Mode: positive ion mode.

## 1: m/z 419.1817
195.0330, 4 / 252.1046, 5 / 253.0975, 3 / 255.1085, 6 / 270.1195, 7 / 273.1200, 8 / 280.7490, 6 / 315.1338, 32 C18H20FN2S+ /
333.1440, 9 / 359.1211, 33 C19H20FN2O2S+ / 359.1497, 4 C21H24FO2S+ / 360.1122, 5 / 402.1389, 3 / 419.1796, 100 precursor
Interpretation: C22H28FN2O3S+ fits the precursor and fragments; [M+H]+ of C22H27FN2O3S. Structure not assigned. tR 20 s.

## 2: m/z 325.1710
109.0462, 11 C7H6F+ fluorobenzyl / 116.0507, 3 / 166.0654, 3 / 221.0634, 4 C15H8FN+• / 222.0721, 3 C15H9FN+ / 227.0758, 2 C14H10FNO+• / 233.0813, 3 / 234.0730, 9 /
238.0682, 3 C15H9FNO+ (*C1(c2ccc(F)cc2)OCc2cc(C#N)ccc21) / 242.0987, 4 C15H13FNO+ / 247.0786, 8 C17H10FN+• / 262.1047, 19 C18H13FN+ / 307.1641, 2 / 325.1718, 100 precursor
Interpretation: [M+H]+ of Citalopram (C20H21FN2O); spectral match. CN(C)CCCC1(c2ccc(F)cc2)OCc2cc(C#N)ccc21 No standard was run, so an isomer is possible. Belongs to Benzenoids / Benzene and substituted derivatives. tR 29 s.

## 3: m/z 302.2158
67.0554, 11 C5H7+ / 95.0887, 19 / 109.1018, 16 C8H13+ / 123.1201, 18 / 133.1023, 11 C10H13+ / 163.0753, 20 / 165.1642, 52 C12H21+ / 189.1643, 42 C14H21+ /
207.1729, 36 / 225.1815, 11 / 267.1819, 13 / 267.2337, 26 / 285.1888, 73 C16H29O2S+ / 302.2167, 100 precursor
Interpretation: Composition C16H32NO2S+; not identified further. Confidence 0.97. tR 48 s.

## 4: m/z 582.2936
86.1055, 1 / 104.1080, 7 C5H14NO+ / 296.0560, 2 / 298.1519, 2 / 343.1956, 19 / 388.2307, 9 / 523.2247, 27 C25H41KO7P+ / 526.2660, 6 /
526.2907, 3 / 580.4556, 1 / 582.2969, 100 precursor
Interpretation: [M+K]+ of LPC 20:4, C28H50NO7P. This ion alone may not settle the call. Confidence 0.90. tR 79 s.

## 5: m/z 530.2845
95.0860, 5 C7H11+ / 103.0399, 12 C4H7O3+ / 124.9992, 5 C2H6O4P+ / 131.0851, 5 C10H11+ / 133.1005, 6 C10H13+ / 184.0741, 19 C5H15NO4P+ / 203.1805, 4 C15H23+ / 389.2673, 90 C24H37O4+ /
471.2423, 5 / 530.2878, 100 precursor
Interpretation: Composition C26H45NO8P+; not identified further. Likely class: Glycerophospholipids. Confidence 0.97. tR 85 s.

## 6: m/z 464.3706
135.0807, 11 C9H11O+ / 149.0948, 13 / 163.1479, 19 C12H19+ / 187.1479, 21 C14H19+ / 195.0332, 9 / 205.1584, 21 C14H21O+ / 223.1696, 100 C14H23O2+ / 387.3283, 10 C26H43O2+ /
393.3174, 10 C28H41O+ / 401.3448, 12 C27H45O2+ / 411.3254, 31 C28H43O2+ / 429.3365, 31 C28H45O3+ / 447.3463, 76 C28H47O4+ / 464.3765, 32 precursor
Interpretation: Ion formula probably C28H50NO4+. Confidence 0.81. tR 104 s.

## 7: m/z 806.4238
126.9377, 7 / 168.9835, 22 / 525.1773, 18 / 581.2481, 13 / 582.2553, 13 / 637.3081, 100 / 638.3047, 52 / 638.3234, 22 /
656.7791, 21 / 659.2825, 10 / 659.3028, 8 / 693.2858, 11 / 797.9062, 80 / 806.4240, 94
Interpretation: No confident match or formula. tR 159 s.

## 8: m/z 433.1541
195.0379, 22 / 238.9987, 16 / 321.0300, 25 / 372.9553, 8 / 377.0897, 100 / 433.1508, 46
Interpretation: Unknown. tR 171 s.

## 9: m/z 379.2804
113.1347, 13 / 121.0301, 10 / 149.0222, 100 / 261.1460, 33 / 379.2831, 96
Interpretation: [M+Na]+ of MG 18:1, C21H40O4. This ion alone may not settle the call. Confidence 0.90. tR 177 s.

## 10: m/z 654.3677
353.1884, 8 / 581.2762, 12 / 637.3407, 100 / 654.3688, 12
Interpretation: No annotation. tR 204 s.

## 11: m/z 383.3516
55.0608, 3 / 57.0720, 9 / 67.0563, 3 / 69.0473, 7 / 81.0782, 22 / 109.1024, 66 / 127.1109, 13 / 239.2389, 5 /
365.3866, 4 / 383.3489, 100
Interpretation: Not annotated. tR 216 s.

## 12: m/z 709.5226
526.4590, 24 / 649.1853, 1 / 650.4555, 28 C35H66NNaO6P+ / 650.5032, 2 / 709.5264, 100 precursor
Interpretation: Ion C38H75N2NaO6P+, likely [M+Na]+ of C38H75N2O6P; structure open. Confidence 0.91. tR 294 s.

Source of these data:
Organism listed for the study: Homo sapiens/Rattus norvegicus
Method: QTOF positive mode
Study: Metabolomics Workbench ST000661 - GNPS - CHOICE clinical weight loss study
